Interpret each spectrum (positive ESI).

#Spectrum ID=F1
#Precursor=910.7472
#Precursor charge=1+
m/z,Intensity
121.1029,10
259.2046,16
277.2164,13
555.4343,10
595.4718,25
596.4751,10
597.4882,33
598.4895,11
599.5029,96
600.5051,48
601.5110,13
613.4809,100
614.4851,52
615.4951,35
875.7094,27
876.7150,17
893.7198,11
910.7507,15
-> TG 54:7;O, C57H96O7, [M+NH4]+ (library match). Only the total of carbons and double bonds is known. RT 6.9 min. Energy setting: 20.
Peak assignments: 910.7507 precursor; 893.7198 C57H97O7+ loss of NH3; 876.7150 C57H96O6+•; 875.7094 C57H95O6+ loss of H2O + NH3; 615.4951 C39H67O5+; 613.4809 C39H65O5+; 599.5029 C39H67O4+; 597.4882 C39H65O4+; 595.4718 C39H63O4+; 277.2164 C18H29O2+; 259.2046 C18H27O+

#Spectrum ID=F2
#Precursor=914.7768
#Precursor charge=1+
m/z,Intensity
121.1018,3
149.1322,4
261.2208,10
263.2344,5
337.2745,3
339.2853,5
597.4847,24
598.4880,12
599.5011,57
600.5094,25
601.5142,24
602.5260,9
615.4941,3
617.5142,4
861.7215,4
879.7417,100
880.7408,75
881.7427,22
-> Ion formula C57H104NO7+; adduct and structure open. Class: Glycerolipids. RT 6.9 min. Energy setting: 20.
Peak assignments: 880.7408 C56H98NO6+ loss of CH6O; 879.7417 C57H99O6+ loss of H2O + NH3; 617.5142 C39H69O5+; 600.5094 C39H68O4+•; 599.5011 C39H67O4+; 597.4847 C39H65O4+; 261.2208 C18H29O+

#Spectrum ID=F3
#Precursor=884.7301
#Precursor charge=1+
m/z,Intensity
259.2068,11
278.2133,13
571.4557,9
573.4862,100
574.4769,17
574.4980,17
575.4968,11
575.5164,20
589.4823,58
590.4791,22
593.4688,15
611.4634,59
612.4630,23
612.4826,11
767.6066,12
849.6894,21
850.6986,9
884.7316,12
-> Ion formula C55H98NO7+; adduct and structure open. RT 6.9 min. Energy setting: 20.
Peak assignments: 884.7316 precursor; 767.6066 C48H81NO6+•; 612.4826 C35H66NO7+; 612.4630 C38H62NO5+; 611.4634 C39H63O5+; 590.4791 C36H64NO5+; 589.4823 C37H65O5+; 575.5164 C41H67O+; 574.4980 C37H66O4+•; 573.4862 C37H65O4+; 571.4557 C33H63O7+; 259.2068 C18H27O+

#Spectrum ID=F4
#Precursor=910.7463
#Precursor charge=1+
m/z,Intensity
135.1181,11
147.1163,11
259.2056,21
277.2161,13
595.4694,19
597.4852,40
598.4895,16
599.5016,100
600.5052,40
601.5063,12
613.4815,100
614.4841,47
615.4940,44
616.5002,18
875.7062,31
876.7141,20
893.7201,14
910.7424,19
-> TG 54:7;O, C57H96O7, [M+NH4]+ (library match). RT 6.9 min. Energy setting: 20.
Peak assignments: 910.7424 precursor; 893.7201 C57H97O7+ loss of NH3; 613.4815 C39H65O5+; 599.5016 C39H67O4+; 597.4852 C39H65O4+; 595.4694 C39H63O4+; 277.2161 C18H29O2+; 259.2056 C18H27O+; 147.1163 C11H15+

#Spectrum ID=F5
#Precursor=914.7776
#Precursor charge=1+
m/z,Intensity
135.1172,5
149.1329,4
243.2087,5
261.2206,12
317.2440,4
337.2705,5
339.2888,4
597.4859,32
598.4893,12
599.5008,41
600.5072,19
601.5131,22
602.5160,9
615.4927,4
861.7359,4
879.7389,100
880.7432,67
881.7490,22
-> Ion formula C57H104NO7+; adduct and structure open. RT 6.9 min. Energy setting: 20.
Peak assignments: 880.7432 C56H98NO6+ loss of CH6O; 879.7389 C57H99O6+ loss of H2O + NH3; 861.7359 C57H97O5+ loss of 2 H2O + NH3; 599.5008 C39H67O4+; 597.4859 C39H65O4+; 261.2206 C18H29O+; 135.1172 C10H15+

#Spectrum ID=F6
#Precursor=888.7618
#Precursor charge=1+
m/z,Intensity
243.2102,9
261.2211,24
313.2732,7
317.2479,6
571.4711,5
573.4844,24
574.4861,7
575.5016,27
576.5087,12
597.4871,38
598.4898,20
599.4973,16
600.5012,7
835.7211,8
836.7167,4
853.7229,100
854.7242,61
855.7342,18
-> Ion formula C55H102NO7+; adduct and structure open. RT 6.9 min. Energy setting: 20.
Peak assignments: 855.7342 C54H97NO6+•; 854.7242 C54H96NO6+ loss of CH6O; 853.7229 C55H97O6+ loss of H2O + NH3; 836.7167 C54H94NO5+ loss of CH8O2; 835.7211 C55H95O5+ loss of 2 H2O + NH3; 576.5087 C37H68O4+•; 575.5016 C37H67O4+; 573.4844 C37H65O4+; 571.4711 C37H63O4+; 317.2479 C21H33O2+; 313.2732 C19H37O3+; 261.2211 C18H29O+; 243.2102 C18H27+

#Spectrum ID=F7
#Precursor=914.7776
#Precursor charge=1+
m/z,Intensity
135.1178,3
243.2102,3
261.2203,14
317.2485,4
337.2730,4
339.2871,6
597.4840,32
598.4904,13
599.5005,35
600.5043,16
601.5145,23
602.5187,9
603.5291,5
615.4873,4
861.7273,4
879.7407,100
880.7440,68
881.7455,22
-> Ion formula C57H104NO7+; adduct and structure open. RT 6.9 min. Energy setting: 20.
Peak assignments: 880.7440 C56H98NO6+ loss of CH6O; 879.7407 C57H99O6+ loss of H2O + NH3; 599.5005 C39H67O4+; 337.2730 C21H37O3+; 261.2203 C18H29O+

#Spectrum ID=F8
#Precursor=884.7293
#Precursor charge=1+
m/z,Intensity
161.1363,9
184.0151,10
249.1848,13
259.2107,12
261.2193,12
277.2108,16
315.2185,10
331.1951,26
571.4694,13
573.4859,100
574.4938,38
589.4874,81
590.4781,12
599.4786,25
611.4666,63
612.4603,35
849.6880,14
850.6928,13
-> Ion formula C55H98NO7+; adduct and structure open. RT 6.9 min. Energy setting: 20.
Peak assignments: 850.6928 C54H92NO6+ loss of CH6O; 612.4603 C38H62NO5+; 611.4666 C39H63O5+; 590.4781 C36H64NO5+; 574.4938 C37H66O4+•; 573.4859 C37H65O4+; 571.4694 C37H63O4+; 331.1951 C23H25NO+•; 249.1848 C16H25O2+

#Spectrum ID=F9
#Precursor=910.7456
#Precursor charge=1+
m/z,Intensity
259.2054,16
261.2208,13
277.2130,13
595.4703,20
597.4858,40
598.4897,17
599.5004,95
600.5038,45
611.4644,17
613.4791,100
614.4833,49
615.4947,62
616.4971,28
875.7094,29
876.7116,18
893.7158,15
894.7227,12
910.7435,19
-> Ion formula C57H100NO7+; adduct and structure open. Class: Glycerolipids. RT 6.9 min. Energy setting: 20.
Peak assignments: 910.7435 precursor; 894.7227 C56H96NO7+ loss of CH4; 876.7116 C56H94NO6+ loss of CH6O; 875.7094 C57H95O6+ loss of H2O + NH3; 615.4947 C39H67O5+; 613.4791 C39H65O5+; 611.4644 C39H63O5+; 599.5004 C39H67O4+; 597.4858 C39H65O4+; 595.4703 C39H63O4+; 261.2208 C18H29O+; 259.2054 C18H27O+

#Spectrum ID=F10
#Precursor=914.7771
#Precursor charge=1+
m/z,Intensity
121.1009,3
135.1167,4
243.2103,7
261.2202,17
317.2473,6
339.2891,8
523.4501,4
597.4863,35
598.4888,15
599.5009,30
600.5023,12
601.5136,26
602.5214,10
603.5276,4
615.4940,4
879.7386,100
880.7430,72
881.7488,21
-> Ion formula C57H104NO7+; adduct and structure open. Class: Glycerolipids. RT 6.9 min. Energy setting: 20.
Peak assignments: 880.7430 C56H98NO6+ loss of CH6O; 879.7386 C57H99O6+ loss of H2O + NH3; 599.5009 C39H67O4+; 597.4863 C39H65O4+; 339.2891 C21H39O3+; 317.2473 C21H33O2+; 261.2202 C18H29O+; 243.2103 C18H27+; 135.1167 C10H15+

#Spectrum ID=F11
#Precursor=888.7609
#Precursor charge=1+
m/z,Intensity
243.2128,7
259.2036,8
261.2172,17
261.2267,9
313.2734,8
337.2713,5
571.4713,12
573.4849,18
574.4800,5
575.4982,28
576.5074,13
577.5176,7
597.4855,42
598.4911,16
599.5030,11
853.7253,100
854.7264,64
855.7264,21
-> Ion formula C55H102NO7+; adduct and structure open. RT 6.9 min. Energy setting: 20.
Peak assignments: 855.7264 C54H97NO6+•; 854.7264 C54H96NO6+ loss of CH6O; 853.7253 C55H97O6+ loss of H2O + NH3; 599.5030 C39H67O4+; 577.5176 C37H69O4+; 573.4849 C37H65O4+; 571.4713 C37H63O4+; 313.2734 C19H37O3+

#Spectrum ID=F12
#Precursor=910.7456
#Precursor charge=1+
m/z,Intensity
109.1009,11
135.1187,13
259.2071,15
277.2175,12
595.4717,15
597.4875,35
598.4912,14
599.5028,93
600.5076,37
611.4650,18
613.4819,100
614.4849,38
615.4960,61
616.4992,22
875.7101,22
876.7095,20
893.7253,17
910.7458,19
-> TG 54:7;O, C57H96O7, [M+NH4]+ (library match). Sum composition; the individual chains are not resolved. RT 6.9 min. Energy setting: 20.
Peak assignments: 910.7458 precursor; 893.7253 C57H97O7+ loss of NH3; 875.7101 C57H95O6+ loss of H2O + NH3; 615.4960 C39H67O5+; 613.4819 C39H65O5+; 599.5028 C39H67O4+; 597.4875 C39H65O4+; 595.4717 C39H63O4+; 277.2175 C18H29O2+; 259.2071 C18H27O+; 109.1009 C8H13+

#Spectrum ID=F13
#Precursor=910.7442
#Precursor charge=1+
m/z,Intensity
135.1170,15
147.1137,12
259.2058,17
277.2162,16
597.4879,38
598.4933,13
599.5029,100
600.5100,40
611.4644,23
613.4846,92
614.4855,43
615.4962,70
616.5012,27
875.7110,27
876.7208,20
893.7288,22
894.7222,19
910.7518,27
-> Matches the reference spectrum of TG 54:7;O: C57H96O7, ion [M+NH4]+. RT 7.0 min. Energy setting: 20.
Peak assignments: 910.7518 precursor; 894.7222 C56H96NO7+ loss of CH4; 876.7208 C57H96O6+•; 875.7110 C57H95O6+ loss of H2O + NH3; 615.4962 C39H67O5+; 613.4846 C39H65O5+; 600.5100 C39H68O4+•; 599.5029 C39H67O4+; 597.4879 C39H65O4+; 277.2162 C18H29O2+; 259.2058 C18H27O+; 135.1170 C10H15+

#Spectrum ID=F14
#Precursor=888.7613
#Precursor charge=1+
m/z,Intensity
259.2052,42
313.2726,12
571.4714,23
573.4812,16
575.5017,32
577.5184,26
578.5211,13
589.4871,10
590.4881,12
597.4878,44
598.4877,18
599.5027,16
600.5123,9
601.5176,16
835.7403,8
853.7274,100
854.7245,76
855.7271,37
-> Ion formula C55H102NO7+; adduct and structure open. RT 7.0 min. Energy setting: 20.
Peak assignments: 854.7245 C54H96NO6+ loss of CH6O; 853.7274 C55H97O6+ loss of H2O + NH3; 835.7403 C52H99O7+ loss of C3H3N; 601.5176 C39H69O4+; 599.5027 C39H67O4+; 590.4881 C37H66O5+•; 577.5184 C37H69O4+; 575.5017 C37H67O4+; 571.4714 C37H63O4+; 313.2726 C19H37O3+; 259.2052 C18H27O+

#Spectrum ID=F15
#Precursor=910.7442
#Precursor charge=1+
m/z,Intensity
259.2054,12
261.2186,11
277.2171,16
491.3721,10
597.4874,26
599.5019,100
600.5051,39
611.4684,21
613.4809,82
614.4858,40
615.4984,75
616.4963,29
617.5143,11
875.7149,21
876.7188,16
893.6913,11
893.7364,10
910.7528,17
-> Ion formula C57H100NO7+; adduct and structure open. Class: Glycerolipids. RT 7.0 min. Energy setting: 20.
Peak assignments: 910.7528 precursor; 876.7188 C57H96O6+•; 875.7149 C57H95O6+ loss of H2O + NH3; 617.5143 C39H69O5+; 616.4963 C38H66NO5+; 615.4984 C39H67O5+; 613.4809 C39H65O5+; 611.4684 C39H63O5+; 599.5019 C39H67O4+; 597.4874 C39H65O4+; 491.3721 C30H51O5+; 277.2171 C18H29O2+; 259.2054 C18H27O+

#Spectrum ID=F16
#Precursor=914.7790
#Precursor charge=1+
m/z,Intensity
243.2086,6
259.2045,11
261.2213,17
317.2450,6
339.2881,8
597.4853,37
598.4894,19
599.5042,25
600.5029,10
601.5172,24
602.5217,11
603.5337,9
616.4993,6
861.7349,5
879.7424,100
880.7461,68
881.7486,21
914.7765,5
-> Ion formula C57H104NO7+; adduct and structure open. RT 7.0 min. Energy setting: 20.
Peak assignments: 914.7765 precursor; 879.7424 C57H99O6+ loss of H2O + NH3; 861.7349 C57H97O5+ loss of 2 H2O + NH3; 603.5337 C39H71O4+; 601.5172 C39H69O4+; 599.5042 C39H67O4+; 597.4853 C39H65O4+; 339.2881 C21H39O3+; 261.2213 C18H29O+; 259.2045 C18H27O+

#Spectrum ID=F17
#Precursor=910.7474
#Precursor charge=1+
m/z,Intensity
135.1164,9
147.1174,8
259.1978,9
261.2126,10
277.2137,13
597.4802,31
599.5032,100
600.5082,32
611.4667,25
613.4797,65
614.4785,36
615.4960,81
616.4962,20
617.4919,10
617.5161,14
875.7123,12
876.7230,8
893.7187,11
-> Ion formula C57H100NO7+; adduct and structure open. RT 7.0 min. Energy setting: 20.
Peak assignments: 893.7187 C57H97O7+ loss of NH3; 875.7123 C57H95O6+ loss of H2O + NH3; 617.5161 C39H69O5+; 616.4962 C38H66NO5+; 615.4960 C39H67O5+; 614.4785 C38H64NO5+; 613.4797 C39H65O5+; 611.4667 C39H63O5+; 599.5032 C39H67O4+; 147.1174 C11H15+; 135.1164 C10H15+

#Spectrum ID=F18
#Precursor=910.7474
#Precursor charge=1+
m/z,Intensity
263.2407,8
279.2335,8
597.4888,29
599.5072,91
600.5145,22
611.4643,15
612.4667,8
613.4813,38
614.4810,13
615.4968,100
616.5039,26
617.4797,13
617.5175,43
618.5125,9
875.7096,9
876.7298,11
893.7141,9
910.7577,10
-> Ion formula C57H100NO7+; adduct and structure open. RT 7.0 min. Energy setting: 20.
Peak assignments: 910.7577 precursor; 875.7096 C57H95O6+ loss of H2O + NH3; 618.5125 C38H68NO5+; 617.4797 C38H65O6+; 616.5039 C39H68O5+•; 615.4968 C39H67O5+; 614.4810 C38H64NO5+; 613.4813 C39H65O5+; 611.4643 C39H63O5+; 600.5145 C39H68O4+•; 597.4888 C39H65O4+; 279.2335 C18H31O2+

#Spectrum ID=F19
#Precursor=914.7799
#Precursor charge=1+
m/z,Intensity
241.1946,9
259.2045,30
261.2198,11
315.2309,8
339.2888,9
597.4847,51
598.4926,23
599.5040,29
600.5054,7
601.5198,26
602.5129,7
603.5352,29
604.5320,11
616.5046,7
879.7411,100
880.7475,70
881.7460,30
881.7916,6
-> Ion formula C57H104NO7+; adduct and structure open. RT 7.0 min. Energy setting: 20.
Peak assignments: 880.7475 C57H100O6+•; 879.7411 C57H99O6+ loss of H2O + NH3; 604.5320 C38H70NO4+; 603.5352 C39H71O4+; 602.5129 C38H68NO4+; 601.5198 C39H69O4+; 599.5040 C39H67O4+; 598.4926 C39H66O4+•; 597.4847 C39H65O4+; 339.2888 C21H39O3+; 315.2309 C21H31O2+; 261.2198 C18H29O+; 259.2045 C18H27O+; 241.1946 C18H25+

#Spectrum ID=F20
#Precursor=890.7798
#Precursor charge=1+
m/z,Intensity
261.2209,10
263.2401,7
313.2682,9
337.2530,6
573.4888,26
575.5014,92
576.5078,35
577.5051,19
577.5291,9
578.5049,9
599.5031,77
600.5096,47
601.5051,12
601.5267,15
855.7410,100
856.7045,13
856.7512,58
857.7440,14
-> Ion C55H104NO7+, likely [M+NH4]+ of C55H100O7; structure open. Class: Glycerolipids. RT 7.1 min. Energy setting: 20.
Peak assignments: 856.7512 C55H100O6+•; 855.7410 C55H99O6+ loss of H2O + NH3; 601.5051 C35H69O7+; 600.5096 C39H68O4+•; 575.5014 C37H67O4+; 573.4888 C37H65O4+; 337.2530 C24H33O+; 261.2209 C18H29O+

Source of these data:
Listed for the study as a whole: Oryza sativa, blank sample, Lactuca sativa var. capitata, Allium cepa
Instrument: Waters Xevo G2 Q-Tof
Sample metadata: tissue: seed; organism: Glycine max; cultivar: Kurofune edamame
Project: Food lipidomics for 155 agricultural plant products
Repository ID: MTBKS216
